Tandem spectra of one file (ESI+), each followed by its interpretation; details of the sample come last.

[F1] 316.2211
86.0960/1000 C5H12N+
87.0436/172 C4H7O2+
104.0699/38
129.1017/43 C6H13N2O+
175.0960/41 C8H15O4+
185.1638/478 C10H21N2O+
199.1793/149 C11H23N2O+
203.1381/78 C9H19N2O3+
213.1585/175 C11H21N2O2+
227.1741/44 C12H23N2O2+ (C3H7NO2 lost)
Best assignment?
Ion C15H30N3O4+, likely [M+H]+ of C15H29N3O4; structure open. Class: Polypeptides. (p = 0.98). Elutes at 164 s.

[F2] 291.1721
84.0804/351 C5H10N+
86.0960/41 C5H12N+
98.0595/55 C5H8NO+
132.0834/1000 C6H14NS+
273.1217/42
291.1719/350 C13H27N2O3S+ precursor
Best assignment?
Ion C13H27N2O3S+, likely [M+H]+ of C13H26N2O3S; structure open. Class: Carboxylic acids and derivatives. (p = 0.98). Elutes at 165 s.

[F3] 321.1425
86.0959/39 C5H12N+
124.0385/226 C6H6NO2+
197.9762/159
229.0980/44
245.1274/39 C14H17N2O2+ (C2H4O3 lost)
271.1061/163 C15H15N2O3+ (CH6O2 lost)
277.1527/59 C15H21N2O3+ (CO2 lost)
289.1162/92 C15H17N2O4+ (CH4O lost)
303.1330/389 C16H19N2O4+ (H2O lost)
321.1439/1000 C16H21N2O5+ precursor
What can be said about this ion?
Ion formula C16H21N2O5+; adduct and structure open. (p = 0.99). Elutes at 166 s.

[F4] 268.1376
75.0438/266 C3H7O2+
113.0590/93 C6H9O2+
117.0539/1000 C5H9O3+
120.0801/64
131.0694/241 C6H11O3+
134.0261/126
159.0643/359 C7H11O4+
173.0799/122 C8H13O4+ (C2H9NO3 lost)
191.0901/565 C8H15O5+ (C2H7NO2 lost)
233.1006/498 C10H17O6+ (H2O + NH3 lost)
What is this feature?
Ion C10H22NO7+, likely [M+NH4]+ of C10H18O7; structure open. (p = 0.98). Elutes at 167 s.
Candidates for C10H18O7 [M+NH4]+, with the chance of each: CC(=O)OCC(CO)OC(CO)COC(C)=O: 0.16; [2-acetyloxy-3-(2,3-dihydroxypropoxy)propyl] acetate, CC(=O)OCC(COCC(O)CO)OC(C)=O: 0.09; [3-(3-acetyloxy-2-hydroxypropoxy)-2-hydroxypropyl] acetate, CC(=O)OCC(O)COCC(O)COC(C)=O: 0.05; CC(=O)OCC(COC(CO)CO)OC(C)=O (in silico): 0.04; [3-(2-acetyloxy-3-hydroxypropoxy)-2-hydroxypropyl] acetate, CC(=O)OCC(O)COCC(CO)OC(C)=O: 0.04; none of these: 0.62

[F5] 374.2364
86.0960/232
89.0592/1000 C4H9O2+
101.0591/541 C5H9O2+
133.0851/610 C6H13O3+
145.0850/315 C7H13O3+
163.0956/115 C7H15O4+
177.1111/117 C8H17O4+
195.1215/167 C8H19O5+
207.1214/85
357.2098/546 C15H33O9+ (NH3 lost)
Which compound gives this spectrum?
Ion formula C15H36NO9+; adduct and structure open. Class: Glycerolipids. (p = 1.00). Elutes at 169 s.

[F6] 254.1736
89.0592/43
90.0625/22
96.0801/22 C6H10N+
114.0907/32 C6H12NO+
117.0539/91 C5H9O3+
218.1528/161 C14H20NO+ (2 H2O lost)
236.0901/22
236.1277/25
236.1630/149 C14H22NO2+ (H2O lost)
254.1736/1000 C14H24NO3+ precursor
What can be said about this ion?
Ion C14H24NO3+, likely [M+H]+ of C14H23NO3; structure open. (p = 0.78). Elutes at 170 s.

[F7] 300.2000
86.0959/48
89.0592/1000 C4H9O2+
107.0697/33
133.0851/590 C6H13O3+
177.1111/169
195.1219/42 C8H19O5+
232.0725/46
239.1477/34
282.0961/31
283.1734/496 C12H27O7+ (NH3 lost)
Identity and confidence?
Best structure, with high confidence: Hexaethylene glycol, OCCOCCOCCOCCOCCOCCO (C12H26O7, [M+NH4]+). Class: Organooxygen compounds. (p = 0.94). Elutes at 171 s.
Candidates for C12H26O7 [M+NH4]+, with the chance of each: Hexaethylene glycol, OCCOCCOCCOCCOCCOCCO: 0.94; none of these: 0.06

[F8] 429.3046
86.0960/57 C5H12N+
100.1115/510 C6H14N+
142.1219/273 C8H16NO+
159.1481/48 C8H19N2O+
209.1636/164 C12H21N2O+
210.1473/70 C12H20NO2+
227.1742/64 C12H23N2O2+
269.1843/80 C14H25N2O3+
367.3044/61 C20H39N4O2+ (CH2O3 lost)
385.3152/1000 C20H41N4O3+ (CO2 lost)
Which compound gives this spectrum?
Ion C21H41N4O5+, likely [M+H]+ of C21H40N4O5; structure open. Class: Fatty Acyls. (p = 0.95). Elutes at 172 s.

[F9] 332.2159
80.0492/307 C5H6N+
86.0960/254 C5H12N+
98.0595/347 C5H8NO+
128.1062/374 C7H14NO+
132.1011/154 C6H14NO2+
172.0957/580 C8H14NO3+
173.1275/1000 C8H17N2O2+
201.1221/628 C9H17N2O3+
233.1482/477 C10H21N2O4+ (C5H9NO lost)
332.2204/324
Identity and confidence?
Ion C15H30N3O5+, likely [M+H]+ of C15H29N3O5; structure open. Class: Polypeptides. (p = 0.94). Elutes at 173 s.
Candidates for C15H29N3O5 [M+H]+, with the chance of each: Val-Thr-Ile, CCC(C)C(NC(=O)C(NC(=O)C(N)C(C)C)C(C)O)C(=O)O: 0.08; Val-Thr-Leu, CC(C)CC(NC(=O)C(NC(=O)C(N)C(C)C)C(C)O)C(=O)O: 0.06; none of these: 0.86

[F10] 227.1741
83.0851/41 C6H11+
100.1114/1000 C6H14N+
209.1636/306 C12H21N2O+ (H2O lost)
227.1739/504 C12H23N2O2+ precursor
Identity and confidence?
Ion formula C12H23N2O2+; adduct and structure open. (p = 1.00). Elutes at 173 s.

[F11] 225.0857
98.0958/66
133.0761/24 C8H9N2+ (C2H4O4 lost)
161.0701/158 C9H9N2O+ (CH2O2 + H2O lost)
164.0696/50 C9H10NO2+ (CH3NO2 lost)
179.0810/140 C9H11N2O2+ (CH2O2 lost)
180.0879/49 C9H12N2O2+•
181.0747/40
189.0658/20
207.0756/235 C10H11N2O3+ (H2O lost)
225.0860/1000 C10H13N2O4+ precursor
Annotation?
Ion C10H13N2O4+, likely [M+H]+ of C10H12N2O4; structure open. (p = 0.92). Elutes at 174 s.

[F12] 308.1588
83.0600/608 C4H7N2+
84.0440/355 C4H6NO+
86.0960/104 C5H12N+
120.0800/936 C8H10N+
180.1008/719 C10H14NO2+
186.0901/101 C12H12NO+
230.1278/197 C13H16N3O+ (C2H6O3 lost)
231.1115/680 C13H15N2O2+ (C2H7NO2 lost)
290.1481/1000 C15H20N3O3+ (H2O lost)
291.1321/332 C15H19N2O4+ (NH3 lost)
Best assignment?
Ion C15H22N3O4+, likely [M+H]+ of C15H21N3O4; structure open. Class: Carboxylic acids and derivatives. (p = 0.98). Elutes at 175 s.
Candidates for C15H21N3O4 [M+H]+, with the chance of each: COC(=O)C(Cc1ccccc1)NC(=O)C(N)CCC(N)=O (in silico): 0.21; none of these: 0.79

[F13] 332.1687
80.0491/605 C5H6N+
86.0960/260 C5H12N+
98.0595/629 C5H8NO+
111.0434/179 C6H7O2+
129.0539/173 C6H9O3+
154.0854/242 C8H12NO2+
172.0957/1000 C8H14NO3+
173.1274/320
201.1219/245
233.1482/162
Annotation?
Ion formula C15H26NO7+; adduct and structure open. (p = 0.98). Elutes at 176 s.

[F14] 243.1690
86.0960/262 C5H12N+
113.0702/36
130.0855/1000 C6H12NO2+
243.1688/147 C12H23N2O3+ precursor
Which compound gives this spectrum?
Ion C12H23N2O3+, likely [M+H]+ of C12H22N2O3; structure open. Class: Carboxylic acids and derivatives. (p = 0.98). Elutes at 177 s.

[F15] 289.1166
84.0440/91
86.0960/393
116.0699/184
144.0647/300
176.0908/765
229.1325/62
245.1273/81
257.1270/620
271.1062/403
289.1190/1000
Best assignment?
Unknown. Elutes at 178 s.

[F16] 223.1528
89.0592/1000 C4H9O2+
103.0747/581 C5H11O2+
107.0695/74 C4H11O3+
147.1006/199 C7H15O3+ (C3H8O2 lost)
163.1107/317
177.1255/74
195.1482/70
205.0969/90
205.1217/145
223.1499/127
Best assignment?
Ion C10H23O5+, likely [M+H]+ of C10H22O5; structure open. Class: Organooxygen compounds. (p = 0.95). Elutes at 178 s.
Candidates for C10H22O5 [M+H]+, with the chance of each: CC(O)COC(C)COCCOCCO (in silico): 0.08; 2-[2-[2-(2-hydroxyethoxy)ethoxy]propoxy]propan-1-ol, CC(CO)OCC(C)OCCOCCO: 0.05; CC(O)COCC(C)OCCOCCO (in silico): 0.04; none of these: 0.83

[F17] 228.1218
85.0656/247
100.1127/235
101.1161/189
108.0801/260 C7H10N+
136.0748/475 C8H10NO+ (C3H8O3 lost)
154.0853/192 C8H12NO2+ (C3H6O2 lost)
168.1008/252 C9H14NO2+ (C2H4O2 lost)
196.0956/200 C10H14NO3+ (CH4O lost)
210.1112/1000 C11H16NO3+ (H2O lost)
228.1213/931 C11H18NO4+ precursor
Identity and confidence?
Ion C11H18NO4+, likely [M+H]+ of C11H17NO4; structure open. (p = 0.83). Elutes at 179 s.

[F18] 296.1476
132.0799/49 C9H10N+
149.0953/164 C10H13O+
165.0900/168 C10H13O2+
191.1054/92 C12H15O2+
192.1006/109 C11H14NO2+
208.1319/109 C12H18NO2+ (C3H4O3 lost)
238.1060/99 C12H16NO4+ (C3H6O lost)
250.1423/291 C14H20NO3+ (CH2O2 lost)
278.0717/54
296.1484/1000 C15H22NO5+ precursor
Identity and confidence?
Ion C15H22NO5+, likely [M+H]+ of C15H21NO5; structure open. (p = 0.88). Elutes at 179 s.

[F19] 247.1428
120.0802/31 C8H10N+
186.1138/33
201.1377/196 C13H17N2+ (CH2O2 lost)
229.1028/27
229.1323/711 C14H17N2O+ (H2O lost)
247.1430/1000 C14H19N2O2+ precursor
Annotation?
Ion formula C14H19N2O2+; adduct and structure open. (p = 1.00). Elutes at 180 s.

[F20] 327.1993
87.0436/32
89.0592/1000 C4H9O2+
133.0851/550 C6H13O3+
177.1111/102 C8H17O4+
327.2002/92 C14H31O8+ precursor
What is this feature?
Best structure, with high confidence: heptaethylene glycol, OCCOCCOCCOCCOCCOCCOCCO (C14H30O8, [M+H]+). Class: Organooxygen compounds. (p = 0.98). Elutes at 182 s.
Candidates for C14H30O8 [M+H]+, with the chance of each: heptaethylene glycol, OCCOCCOCCOCCOCCOCCOCCO: 0.98; none of these: 0.02

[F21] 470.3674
86.0960/154 C5H12N+
100.1115/273 C6H14N+
147.0755/111 C5H11N2O3+
183.1478/122 C10H19N2O+
209.1636/150 C12H21N2O+
210.1476/161 C12H20NO2+
211.1423/107 C11H19N2O2+
343.3044/61 C18H39N4O2+
453.3402/94 C24H45N4O4+ (NH3 lost)
470.3666/1000 C24H48N5O4+ precursor
Best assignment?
Best ion formula, uncertain: C24H48N5O4+. (p = 0.83). Elutes at 183 s.

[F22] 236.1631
96.0801/19 C6H10N+
113.0590/51 C6H9O2+
114.0907/38 C6H12NO+
119.0848/18 C9H11+
141.0537/28
159.0643/118
190.1212/33 C12H16NO+ (C2H6O lost)
218.1193/31
218.1527/222 C14H20NO+ (H2O lost)
236.1631/1000 C14H22NO2+ precursor
Annotation?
Ion formula C14H22NO2+; adduct and structure open. (p = 0.99). Elutes at 184 s.

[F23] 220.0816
159.0656/42 C8H7N4+ (CH3NO2 lost)
164.0557/25 C6H6N5O+ (C3H4O lost)
175.0603/50 C8H7N4O+ (CH3NO lost)
177.0761/41 C8H9N4O+ (HNCO lost)
178.0718/30 C7H8N5O+ (C2H2O lost)
185.0446/59 C9H5N4O+ (H2O + NH3 lost)
192.0867/108 C8H10N5O+ (CO lost)
193.0708/19 C8H9N4O2+ (HCN lost)
202.0708/148 C9H8N5O+ (H2O lost)
220.0815/1000 C9H10N5O2+ precursor
What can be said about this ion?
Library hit: CCC(=O)c1cnc2[nH]c(N)nc(=O)c2n1; C9H9N5O2; [M+H]+. Elutes at 185 s.

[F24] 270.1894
89.0592/664 C4H9O2+
99.0800/57 C6H11O+
103.0748/1000 C5H11O2+
133.0851/481 C6H13O3+
147.1007/300 C7H15O3+
177.1110/97 C8H17O4+ (C3H11NO2 lost)
234.0745/185
252.0856/215
252.1221/57
253.1631/758 C11H25O6+ (NH3 lost)
Best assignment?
Best structure, with high confidence: 2,5,8,11,14-Pentaoxahexadecan-16-ol, COCCOCCOCCOCCOCCO (C11H24O6, [M+NH4]+). Class: Organooxygen compounds. (p = 0.92). Elutes at 186 s.
Candidates for C11H24O6 [M+NH4]+, with the chance of each: 2,5,8,11,14-Pentaoxahexadecan-16-ol, COCCOCCOCCOCCOCCO: 0.92; none of these: 0.08

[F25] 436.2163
83.0600/284 C4H7N2+
84.0440/587 C4H6NO+
120.0800/653 C8H10N+
128.0810/432 C5H10N3O+
129.0650/507 C5H9N2O2+
180.1008/1000 C10H14NO2+
211.1177/342 C9H15N4O2+
239.1125/364 C10H15N4O3+
240.0965/303 C10H14N3O4+
418.2067/364 C20H28N5O5+ (H2O lost)
Best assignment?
Ion C20H30N5O6+, likely [M+H]+ of C20H29N5O6; structure open. Class: Polypeptides. (p = 1.00). Elutes at 186 s.
Candidates for C20H29N5O6 [M+H]+, with the chance of each: COC(=O)C(Cc1ccccc1)NC(=O)C(CCC(N)=O)NC(=O)C(N)CCC(N)=O (in silico): 0.10; none of these: 0.90

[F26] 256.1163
97.0278/77 C5H5O2+
124.0750/327 C7H10NO+
164.1061/47 C10H14NO+ (C2H4O4 lost)
178.0852/254 C10H12NO2+ (C2H6O3 lost)
196.0954/39
238.1060/1000 C12H16NO4+ (H2O lost)
238.1394/32
256.1129/229
Best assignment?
Ion C12H18NO5+, likely [M+H]+ of C12H17NO5; structure open. (p = 0.74). Elutes at 186 s.
Candidates for C12H17NO5 [M+H]+, with the chance of each: Rubrobramide, CC(C)CC12NC(=O)C3(O)C(=O)CC(C)(OC13)O2: 0.23; CCC(C)C12NC(=O)C3(O)C(=O)CC(C)(OC31)O2: 0.04; COC(=O)CCC1C(=O)NC2(C)OC(=O)CC12C: 0.04; none of these: 0.69

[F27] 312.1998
89.0592/264 C4H9O2+
101.0592/111 C5H9O2+
117.0539/1000 C5H9O3+
120.0801/369
133.0851/272 C6H13O3+
212.1267/109 C11H18NO3+
266.1374/315
267.1425/688 C11H23O7+ (C2H7N lost)
294.0963/128
294.1323/115
Identity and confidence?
Ion formula C13H30NO7+; adduct and structure open. (p = 0.98). Elutes at 187 s.

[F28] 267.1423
87.0436/35
89.0592/204 C4H9O2+
117.0539/1000 C5H9O3+
133.0851/121 C6H13O3+
What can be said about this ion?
Ion formula C11H23O7+; adduct and structure open. Class: Carboxylic acids and derivatives. (p = 1.00) Possibly an in-source product of F27. Elutes at 187 s.

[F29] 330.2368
86.0960/108 C5H12N+
132.1010/38
171.1482/1000 C9H19N2O+
185.1637/69 C10H21N2O+
199.1428/435 C10H19N2O2+
231.1690/97 C11H23N2O3+ (C5H9NO lost)
Best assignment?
Ion C16H32N3O4+, likely [M+H]+ of C16H31N3O4; structure open. (p = 1.00). Elutes at 188 s.
Candidates for C16H31N3O4 [M+H]+, with the chance of each: Val-Val-Ile, CCC(C)C(NC(=O)C(NC(=O)C(N)C(C)C)C(C)C)C(=O)O: 0.25; Val-Val-Leu, CC(C)CC(NC(=O)C(NC(=O)C(N)C(C)C)C(C)C)C(=O)O: 0.16; none of these: 0.59

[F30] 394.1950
86.0960/433 C5H12N+
120.0801/1000 C8H10N+
155.0806/59 C7H11N2O2+
166.0854/55 C9H12NO2+
167.0808/41 C8H11N2O2+
197.0911/56 C9H13N2O3+
219.1480/129 C13H19N2O+
233.1635/359 C14H21N2O+
261.1581/90 C15H21N2O2+
281.1116/101 C13H17N2O5+
What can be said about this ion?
Ion C19H28N3O6+, likely [M+H]+ of C19H27N3O6; structure open. Class: Carboxylic acids and derivatives. (p = 0.95). Elutes at 188 s.
Candidates for C19H27N3O6 [M+H]+, with the chance of each: Ile-Phe-Asp, CCC(C)C(N)C(=O)NC(Cc1ccccc1)C(=O)NC(CC(=O)O)C(=O)O: 0.51; Leu-Phe-Asp, CC(C)CC(N)C(=O)NC(Cc1ccccc1)C(=O)NC(CC(=O)O)C(=O)O: 0.09; none of these: 0.40

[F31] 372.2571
86.0960/351
89.0592/1000 C4H9O2+
130.0855/471
133.0851/991 C6H13O3+
177.1112/255 C8H17O4+
211.1515/153
259.1273/310
319.1162/144
327.1995/854 C14H31O8+ (C2H7N lost)
337.1265/149
What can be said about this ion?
Ion formula C16H38NO8+; adduct and structure open. Class: Organooxygen compounds. (p = 0.96). Elutes at 190 s.

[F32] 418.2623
87.0436/83 C4H7O2+
89.0592/1000 C4H9O2+
101.0592/264 C5H9O2+
133.0852/839 C6H13O3+
145.0851/214 C7H13O3+
151.0956/73 C6H15O4+
177.1111/142 C8H17O4+
189.1110/64 C9H17O4+
195.1216/101 C8H19O5+
401.2360/353 C17H37O10+ (NH3 lost)
Best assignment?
Ion C17H40NO10+, likely [M+NH4]+ of C17H36O10; structure open. Class: Glycerolipids. (p = 1.00). Elutes at 191 s.
Candidates for C17H36O10 [M+NH4]+, with the chance of each: OCCOCCOCCOCCOCCOCC(O)COCCOCCO (in silico): 0.08; OCCOCCOCCOCCOCC(O)COCCOCCOCCO (in silico): 0.07; none of these: 0.85

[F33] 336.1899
84.0803/58 C5H10N+
86.0960/336 C5H12N+
120.0800/400 C8H10N+
129.1013/65 C6H13N2O+
143.1170/1000 C7H15N2O+
166.0853/531 C9H12NO2+
171.1117/493 C8H15N2O2+
237.1221/182 C12H17N2O3+ (C5H9NO lost)
304.1128/44
318.1371/50
Best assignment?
Ion C17H26N3O4+, likely [M+H]+ of C17H25N3O4; structure open. (p = 0.98). Elutes at 192 s.
Candidates for C17H25N3O4 [M+H]+, with the chance of each: Gly-Leu-Phe, CC(C)CC(NC(=O)CN)C(=O)NC(Cc1ccccc1)C(=O)O: 0.20; Leu-Gly-Phe, CC(C)CC(N)C(=O)NCC(=O)NC(Cc1ccccc1)C(=O)O: 0.05; Val-Ala-Phe, CC(NC(=O)C(N)C(C)C)C(=O)NC(Cc1ccccc1)C(=O)O: 0.04; none of these: 0.71

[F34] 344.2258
86.0960/117
89.0592/1000 C4H9O2+
133.0851/710 C6H13O3+
171.1118/83
177.1111/178 C8H17O4+
182.1163/52 C10H16NO2+
199.1067/66
243.1689/178
283.1732/42 C12H27O7+ (C2H7NO lost)
327.1992/379 C14H31O8+ (NH3 lost)
Annotation?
Best structure, with high confidence: heptaethylene glycol, OCCOCCOCCOCCOCCOCCOCCO (C14H30O8, [M+NH4]+). Class: Organooxygen compounds. (p = 0.92). Elutes at 194 s.
Candidates for C14H30O8 [M+NH4]+, with the chance of each: heptaethylene glycol, OCCOCCOCCOCCOCCOCCOCCO: 0.92; none of these: 0.08

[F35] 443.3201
100.1114/517 C6H14N+
126.0905/83 C7H12NO+
200.1267/135 C10H18NO3+
209.1635/183 C12H21N2O+
226.1900/98 C12H24N3O+
227.1740/72 C12H23N2O2+
343.3047/591 C18H39N4O2+
393.2836/120 C21H37N4O3+ (CH6O2 lost)
411.2939/310 C21H39N4O4+ (CH4O lost)
443.3200/1000 C22H43N4O5+ precursor
Annotation?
Ion C22H43N4O5+, likely [M+H]+ of C22H42N4O5; structure open. Class: Carboxylic acids and derivatives. (p = 0.97). Elutes at 194 s.
Candidates for C22H42N4O5 [M+H]+, with the chance of each: COC(=O)CC(=O)NCCCCCCNC(=O)CCCCC(=O)NCCCCCCN (in silico): 0.16; none of these: 0.84

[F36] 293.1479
163.0860/286 C9H11N2O+
229.1332/221
230.1402/89 C14H18N2O+•
233.1280/194
261.1220/129 C14H17N2O3+ (CH4O lost)
264.1215/94 C14H18NO4+ (CH3N lost)
275.1024/123
275.1375/816 C15H19N2O3+ (H2O lost)
276.1209/129 C15H18NO4+ (NH3 lost)
293.1491/1000 C15H21N2O4+ precursor
Annotation?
Ion formula C15H21N2O4+; adduct and structure open. (p = 1.00). Elutes at 195 s.

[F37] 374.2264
86.0960/448 C5H12N+
87.0436/1000 C4H7O2+
116.0699/198 C5H10NO2+
131.0695/261 C6H11O3+
132.1011/125 C6H14NO2+
197.1273/168 C10H17N2O2+
215.1379/451 C10H19N2O3+
219.1214/129 C10H19O5+
243.1324/199 C11H19N2O4+
374.2315/109
What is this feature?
Ion C17H32N3O6+, likely [M+H]+ of C17H31N3O6; structure open. (p = 0.99). Elutes at 197 s.

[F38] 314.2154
86.0960/245
89.0592/1000 C4H9O2+
130.0855/537
133.0851/618 C6H13O3+
141.1012/99
157.1327/118
177.1102/166
195.1217/122 C8H19O5+
296.1100/142
297.1887/295 C13H29O7+ (NH3 lost)
Annotation?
Ion formula C13H32NO7+; adduct and structure open. (p = 1.00). Elutes at 197 s.

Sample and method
Source given for the study: environmental samples
Acquired on: Q Exactive
Preparation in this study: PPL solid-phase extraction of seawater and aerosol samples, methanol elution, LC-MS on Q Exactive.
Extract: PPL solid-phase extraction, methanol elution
Time: bloom 3
Material: seawater dissolved organic matter
Project: IIN - MART2018 Sea Spray Aerosol
Keywords: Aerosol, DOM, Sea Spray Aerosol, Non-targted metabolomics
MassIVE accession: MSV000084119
